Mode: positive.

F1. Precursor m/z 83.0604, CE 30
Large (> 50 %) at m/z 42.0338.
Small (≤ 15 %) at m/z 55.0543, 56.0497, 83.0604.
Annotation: Composition C4H7N2+; not identified further. Confidence 0.99. Observed at 0.4 min.

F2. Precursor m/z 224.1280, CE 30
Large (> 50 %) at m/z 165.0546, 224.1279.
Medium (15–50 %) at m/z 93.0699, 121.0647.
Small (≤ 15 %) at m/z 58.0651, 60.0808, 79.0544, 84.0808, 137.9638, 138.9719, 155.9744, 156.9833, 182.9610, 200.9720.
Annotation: Fragments: 165.0546 C9H9O3+, 121.0647 C8H9O+, 93.0699 C7H9+, 58.0651 C3H8N+. Composition C12H18NO3+; not identified further. Confidence 1.00. Observed at 0.5 min.

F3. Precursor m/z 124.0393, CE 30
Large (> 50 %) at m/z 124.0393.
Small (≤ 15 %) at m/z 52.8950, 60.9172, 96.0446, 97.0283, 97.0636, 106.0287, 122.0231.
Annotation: Fragments: 106.0287 C6H4NO+, 97.0283 C5H5O2+, 96.0446 C5H6NO+. Likely formula C6H5NO2 ([M+H]+, ion C6H6NO2+). Confidence 0.90. Observed at 0.4 min.

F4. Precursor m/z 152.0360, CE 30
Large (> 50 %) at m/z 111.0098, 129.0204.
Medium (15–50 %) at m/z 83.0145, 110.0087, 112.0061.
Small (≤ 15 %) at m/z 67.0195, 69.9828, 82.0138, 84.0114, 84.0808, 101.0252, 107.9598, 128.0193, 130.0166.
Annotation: Not annotated. Observed at 0.5 min.

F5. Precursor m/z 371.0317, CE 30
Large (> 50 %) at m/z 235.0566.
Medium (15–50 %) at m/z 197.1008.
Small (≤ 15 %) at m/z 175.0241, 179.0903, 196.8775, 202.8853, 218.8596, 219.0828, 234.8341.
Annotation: Unassigned. Observed at 0.6 min.

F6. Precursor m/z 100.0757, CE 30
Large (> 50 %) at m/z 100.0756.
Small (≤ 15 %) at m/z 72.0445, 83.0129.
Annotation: Composition C5H10NO+; not identified further. Confidence 0.99. Observed at 0.7 min.

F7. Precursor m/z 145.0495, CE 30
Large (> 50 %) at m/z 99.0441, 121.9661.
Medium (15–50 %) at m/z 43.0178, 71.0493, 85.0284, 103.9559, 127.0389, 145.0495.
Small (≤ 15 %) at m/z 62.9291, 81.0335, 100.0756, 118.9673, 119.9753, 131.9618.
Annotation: Assigned ions: 127.0389 C6H7O3+, 99.0441 C5H7O2+. Composition C6H9O4+; not identified further. Confidence 0.99. Observed at 0.4 min.

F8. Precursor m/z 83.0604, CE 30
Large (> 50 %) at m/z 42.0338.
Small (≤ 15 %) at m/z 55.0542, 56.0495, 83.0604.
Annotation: Composition C4H7N2+; not identified further. Confidence 1.00. Observed at 0.3 min.

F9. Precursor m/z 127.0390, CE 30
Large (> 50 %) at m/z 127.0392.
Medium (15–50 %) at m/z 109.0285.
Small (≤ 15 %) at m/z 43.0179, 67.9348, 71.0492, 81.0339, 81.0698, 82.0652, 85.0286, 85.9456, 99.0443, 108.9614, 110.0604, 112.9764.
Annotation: Main product ions: 109.0285 C6H5O2+, 43.0179 C2H3O+. Composition C6H7O3+; not identified further. Confidence 1.00. Observed at 0.4 min.

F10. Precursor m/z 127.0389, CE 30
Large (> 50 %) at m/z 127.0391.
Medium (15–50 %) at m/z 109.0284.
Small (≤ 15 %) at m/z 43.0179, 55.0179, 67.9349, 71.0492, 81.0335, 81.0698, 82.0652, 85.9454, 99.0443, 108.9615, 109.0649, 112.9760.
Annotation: Fragment formulas: 109.0284 C6H5O2+, 81.0335 C5H5O+, 43.0179 C2H3O+. Composition C6H7O3+; not identified further. Confidence 1.00. Observed at 0.4 min.

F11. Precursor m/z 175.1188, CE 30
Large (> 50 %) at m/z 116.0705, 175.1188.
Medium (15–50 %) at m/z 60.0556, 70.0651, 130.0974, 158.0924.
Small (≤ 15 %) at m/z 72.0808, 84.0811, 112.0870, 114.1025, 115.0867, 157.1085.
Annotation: The precursor loses H3N (ammonia) to 158.0924. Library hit: Arginine; C6H14N4O2; [M+H]+; C(=N)(N)NCCCC(N)C(=O)O. (Carboxylic acids and derivatives). Observed at 0.5 min.

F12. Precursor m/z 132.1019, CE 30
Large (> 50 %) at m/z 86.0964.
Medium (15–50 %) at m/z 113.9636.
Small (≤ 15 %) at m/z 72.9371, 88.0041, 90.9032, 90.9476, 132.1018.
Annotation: Likely formula C6H13NO2 ([M+H]+, ion C6H14NO2+). Likely class: Carboxylic acids and derivatives. Confidence 0.97. Observed at 0.3 min.
Possible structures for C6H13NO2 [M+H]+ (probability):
Leucine, CC(C)CC(N)C(=O)O 28%
Isoleucine, CCC(C)C(N)C(=O)O 12%
Norleucine, CCCCC(N)C(=O)O 5%
not listed 55%

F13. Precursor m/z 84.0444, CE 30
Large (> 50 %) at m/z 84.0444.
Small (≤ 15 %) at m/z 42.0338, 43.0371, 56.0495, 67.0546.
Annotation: Assigned ions: 56.0495 C3H6N+, 42.0338 C2H4N+. Composition C4H6NO+; not identified further. Confidence 1.00. Observed at 0.4 min.

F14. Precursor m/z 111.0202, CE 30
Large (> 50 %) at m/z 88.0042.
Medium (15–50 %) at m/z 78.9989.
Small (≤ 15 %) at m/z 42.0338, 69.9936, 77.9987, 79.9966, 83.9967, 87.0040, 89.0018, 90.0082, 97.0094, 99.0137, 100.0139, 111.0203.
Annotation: No annotation. Observed at 0.4 min.

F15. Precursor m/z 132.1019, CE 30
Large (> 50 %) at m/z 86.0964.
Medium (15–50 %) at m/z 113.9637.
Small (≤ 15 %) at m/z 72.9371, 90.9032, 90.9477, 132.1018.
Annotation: Likely formula C6H13NO2 ([M+H]+, ion C6H14NO2+). Likely class: Carboxylic acids and derivatives. Confidence 0.97. Observed at 0.4 min.
Possible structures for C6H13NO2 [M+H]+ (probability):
Leucine, CC(C)CC(N)C(=O)O 29%
Isoleucine, CCC(C)C(N)C(=O)O 12%
Norleucine, CCCCC(N)C(=O)O 5%
not listed 54%

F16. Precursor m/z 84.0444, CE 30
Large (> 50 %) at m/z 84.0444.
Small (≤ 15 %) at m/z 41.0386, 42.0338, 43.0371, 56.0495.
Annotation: Main product ions: 56.0495 C3H6N+, 42.0338 C2H4N+, 41.0386 C3H5+. Composition C4H6NO+; not identified further. Confidence 1.00. Observed at 0.3 min.

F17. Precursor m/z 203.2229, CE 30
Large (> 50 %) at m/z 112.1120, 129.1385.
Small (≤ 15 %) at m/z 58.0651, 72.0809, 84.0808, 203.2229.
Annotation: Fragments: 129.1385 C7H17N2+, 84.0808 C5H10N+, 72.0809 C4H10N+. [M+H]+ of Spermine (C10H26N4); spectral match. C(CCNCCCN)CNCCCN. Belongs to Organonitrogen compounds. Observed at 0.4 min.

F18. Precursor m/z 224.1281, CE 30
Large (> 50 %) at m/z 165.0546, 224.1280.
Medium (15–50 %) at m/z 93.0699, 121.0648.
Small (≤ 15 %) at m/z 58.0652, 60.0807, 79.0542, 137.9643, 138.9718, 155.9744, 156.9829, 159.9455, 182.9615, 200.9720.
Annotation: Assigned ions: 165.0546 C9H9O3+, 121.0648 C8H9O+, 93.0699 C7H9+, 79.0542 C6H7+, 60.0807 C3H10N+, 58.0652 C3H8N+. Composition C12H18NO3+; not identified further. Confidence 1.00. Observed at 0.3 min.

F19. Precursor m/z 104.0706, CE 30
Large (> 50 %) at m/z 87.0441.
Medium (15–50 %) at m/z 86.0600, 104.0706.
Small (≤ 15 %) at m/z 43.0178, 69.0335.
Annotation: Fragment formulas: 87.0441 C4H7O2+, 86.0600 C4H8NO+, 69.0335 C4H5O+. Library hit: gamma-Aminobutyric acid; C4H9NO2; [M+H]+; O=C(O)CCCN. Alternative with the same formula: 3-aminoisobutanoic acid (CC(CN)C(=O)O). Belongs to Organic acids and derivatives / Carboxylic acids and derivatives. Observed at 0.6 min.

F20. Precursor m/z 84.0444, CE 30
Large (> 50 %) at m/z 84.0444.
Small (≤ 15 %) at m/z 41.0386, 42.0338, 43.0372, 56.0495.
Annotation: Peaks explained: 56.0495 C3H6N+, 42.0338 C2H4N+, 41.0386 C3H5+. Composition C4H6NO+; not identified further. Confidence 1.00. Observed at 0.4 min.

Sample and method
Organism: Lacticaseibacillus casei
Instrument: Thermo Orbitrap Exploris 120
Treatment: hydrogen peroxide oxidative stress
Time: 2 hours
Medium: MRS
Material: bacterial cells
Dose: 1.5 mM
Method: positive ion mode, reversed phase
Genotype: wild type
Study: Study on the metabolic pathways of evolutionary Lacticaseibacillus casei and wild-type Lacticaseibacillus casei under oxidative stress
